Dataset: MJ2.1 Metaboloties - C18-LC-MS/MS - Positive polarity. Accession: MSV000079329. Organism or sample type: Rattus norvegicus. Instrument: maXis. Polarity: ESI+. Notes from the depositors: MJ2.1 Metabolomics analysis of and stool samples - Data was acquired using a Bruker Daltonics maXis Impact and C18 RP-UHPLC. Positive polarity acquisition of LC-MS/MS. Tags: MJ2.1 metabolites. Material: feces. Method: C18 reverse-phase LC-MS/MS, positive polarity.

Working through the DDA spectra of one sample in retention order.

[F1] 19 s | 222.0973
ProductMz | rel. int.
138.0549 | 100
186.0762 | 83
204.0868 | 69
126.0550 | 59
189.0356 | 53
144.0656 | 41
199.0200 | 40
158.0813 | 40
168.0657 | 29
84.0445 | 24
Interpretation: C8H16NO6+; most likely C8H15NO6 as [M+H]+. No structure assigned. Class: Organooxygen compounds.
Ranked candidates for C8H15NO6 [M+H]+: 0.11 N-Acetyl-D-Mannosamine, CC(=O)NC(C=O)C(O)C(O)C(O)CO | 0.10 N-acetylglucosamine, CC(=O)NC1C(O)OC(CO)C(O)C1O | 0.04 CN(C=O)C1C(O)OC(CO)C(O)C1O | 0.75 something else
Fragment ions: 84.0445 = C4H6NO+ (C4H10O5 lost) | 126.0550 = C6H8NO2+ (C2H8O4 lost) | 138.0549 = C7H8NO2+ (CH8O4 lost) | 144.0656 = C6H10NO3+ (C2H6O3 lost) | 158.0813 = C7H12NO3+ (CH2O2 + H2O lost) | 168.0657 = C8H10NO3+ (3 H2O lost) | 186.0762 = C8H12NO4+ (2 H2O lost) | 204.0868 = C8H14NO5+ (H2O lost)

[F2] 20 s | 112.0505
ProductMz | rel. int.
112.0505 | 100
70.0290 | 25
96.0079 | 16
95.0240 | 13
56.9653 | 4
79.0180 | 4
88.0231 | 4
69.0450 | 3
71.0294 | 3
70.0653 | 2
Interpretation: C4H6N3O+; most likely C4H5N3O as [M+H]+. No structure assigned. Class: Diazines.
Ranked candidates for C4H5N3O [M+H]+: 0.37 Cytosine, N=c1ccnc(O)[nH]1 | 0.17 Isocytosine, Nc1nc(=O)cc[nH]1 | 0.06 1,3-dihydro-1,3,5-triazepin-2-one, O=C1NC=CN=CN1 | 0.40 something else
Fragment ions: 69.0450 = C3H5N2+ (HNCO lost) | 70.0290 = C3H4NO+ (CH2N2 lost) | 95.0240 = C4H3N2O+ (NH3 lost) | 112.0505 = C4H6N3O+ precursor

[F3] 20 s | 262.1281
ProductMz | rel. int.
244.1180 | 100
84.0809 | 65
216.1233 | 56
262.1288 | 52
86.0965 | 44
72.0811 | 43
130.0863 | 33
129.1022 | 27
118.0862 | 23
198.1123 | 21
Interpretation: The ion is C11H20NO6+.
Fragment ions: 72.0811 = C4H10N+ (C7H10O6 lost) | 84.0809 = C5H10N+ (C6H10O6 lost) | 86.0965 = C5H12N+ (C6H8O6 lost) | 118.0862 = C5H12NO2+ (C6H8O4 lost) | 130.0863 = C6H12NO2+ (C5H8O4 lost) | 198.1123 = C10H16NO3+ (CH2O2 + H2O lost) | 216.1233 = C10H18NO4+ (CH2O2 lost) | 244.1180 = C11H18NO5+ (H2O lost) | 262.1288 = C11H20NO6+ precursor

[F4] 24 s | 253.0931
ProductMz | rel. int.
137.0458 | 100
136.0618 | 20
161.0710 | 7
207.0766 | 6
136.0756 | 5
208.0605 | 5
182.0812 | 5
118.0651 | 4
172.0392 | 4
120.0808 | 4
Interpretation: C10H13N4O4+; most likely C10H12N4O4 as [M+H]+. No structure assigned.
Ranked candidates for C10H12N4O4 [M+H]+: 0.17 Deoxyinosine, O=c1[nH]cnc2c1ncn2C1CC(O)C(CO)O1 | 0.03 O=c1[nH]cnc2c1ncn2C1COC(CO)C1O | 0.80 something else
Fragment ions: 118.0651 = C8H8N+ (C2H5N3O4 lost) | 136.0756 = C8H10NO+ (C2H3N3O3 lost) | 137.0458 = C5H5N4O+ (C5H8O3 lost) | 161.0710 = C9H9N2O+ (CH4N2O3 lost) | 182.0812 = C9H12NO3+ (CHN3O lost)

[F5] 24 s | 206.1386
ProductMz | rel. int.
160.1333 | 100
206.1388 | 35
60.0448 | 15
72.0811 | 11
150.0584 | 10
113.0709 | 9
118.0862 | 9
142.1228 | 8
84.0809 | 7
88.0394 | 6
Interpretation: C9H20NO4+; most likely C9H19NO4 as [M+H]+. No structure assigned. Class: Carboxylic acids and derivatives.
Ranked candidates for C9H19NO4 [M+H]+: 0.25 CCC(C)C(NC(C)C(O)O)C(=O)O | 0.75 something else
Fragment ions: 60.0448 = C2H6NO+ (C7H14O3 lost) | 72.0811 = C4H10N+ (C5H10O4 lost) | 84.0809 = C5H10N+ (C4H10O4 lost) | 88.0394 = C3H6NO2+ (C6H14O2 lost) | 118.0862 = C5H12NO2+ (C4H8O2 lost) | 142.1228 = C8H16NO+ (CH2O2 + H2O lost) | 160.1333 = C8H18NO2+ (CH2O2 lost) | 206.1388 = C9H20NO4+ precursor

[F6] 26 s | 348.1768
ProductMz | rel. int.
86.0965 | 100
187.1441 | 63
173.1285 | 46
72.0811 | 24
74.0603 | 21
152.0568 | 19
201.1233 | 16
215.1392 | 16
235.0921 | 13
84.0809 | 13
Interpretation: C14H26N3O7+; most likely C14H25N3O7 as [M+H]+. No structure assigned. Class: Polypeptides.
Ranked candidates for C14H25N3O7 [M+H]+: 0.14 Leu-Ser-Glu, CC(C)CC(N)C(=O)NC(CO)C(=O)NC(CCC(=O)O)C(=O)O | 0.86 something else
Fragment ions: 72.0811 = C4H10N+ | 74.0603 = C3H8NO+ | 84.0809 = C5H10N+ | 86.0965 = C5H12N+ | 173.1285 = C8H17N2O2+ (C6H9NO5 lost) | 187.1441 = C9H19N2O2+ (C5H7NO5 lost) | 201.1233 = C9H17N2O3+ (C5H9NO4 lost) | 215.1392 = C10H19N2O3+ (C4H7NO4 lost) | 235.0921 = C8H15N2O6+ (C6H11NO lost)

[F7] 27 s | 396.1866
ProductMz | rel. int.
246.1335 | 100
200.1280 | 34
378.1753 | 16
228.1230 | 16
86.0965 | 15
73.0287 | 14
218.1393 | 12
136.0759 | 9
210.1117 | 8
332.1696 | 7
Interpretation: Best ion formula, uncertain: C16H30NO10+.
Fragment ions: 73.0287 = C3H5O2+ | 86.0965 = C5H12N+ | 136.0759 = C8H10NO+ | 200.1280 = C10H18NO3+ (C6H12O7 lost) | 210.1117 = C11H16NO3+ (C5H14O7 lost) | 218.1393 = C10H20NO4+ (C6H10O6 lost) | 228.1230 = C11H18NO4+ (C5H12O6 lost) | 246.1335 = C11H20NO5+ (C5H10O5 lost) | 332.1696 = C15H26NO7+ (CH2O2 + H2O lost) | 378.1753 = C16H28NO9+ (H2O lost)

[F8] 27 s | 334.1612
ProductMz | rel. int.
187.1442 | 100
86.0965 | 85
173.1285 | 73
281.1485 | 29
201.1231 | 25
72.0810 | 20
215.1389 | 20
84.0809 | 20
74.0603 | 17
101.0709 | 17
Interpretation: C13H24N3O7+; most likely C13H23N3O7 as [M+H]+. No structure assigned.
Fragment ions: 72.0810 = C4H10N+ | 74.0603 = C3H8NO+ | 84.0809 = C5H10N+ | 86.0965 = C5H12N+ | 101.0709 = C4H9N2O+ | 173.1285 = C8H17N2O2+ (C5H7NO5 lost) | 187.1442 = C9H19N2O2+ (C4H5NO5 lost) | 201.1231 = C9H17N2O3+ (C4H7NO4 lost) | 215.1389 = C10H19N2O3+ (C3H5NO4 lost)
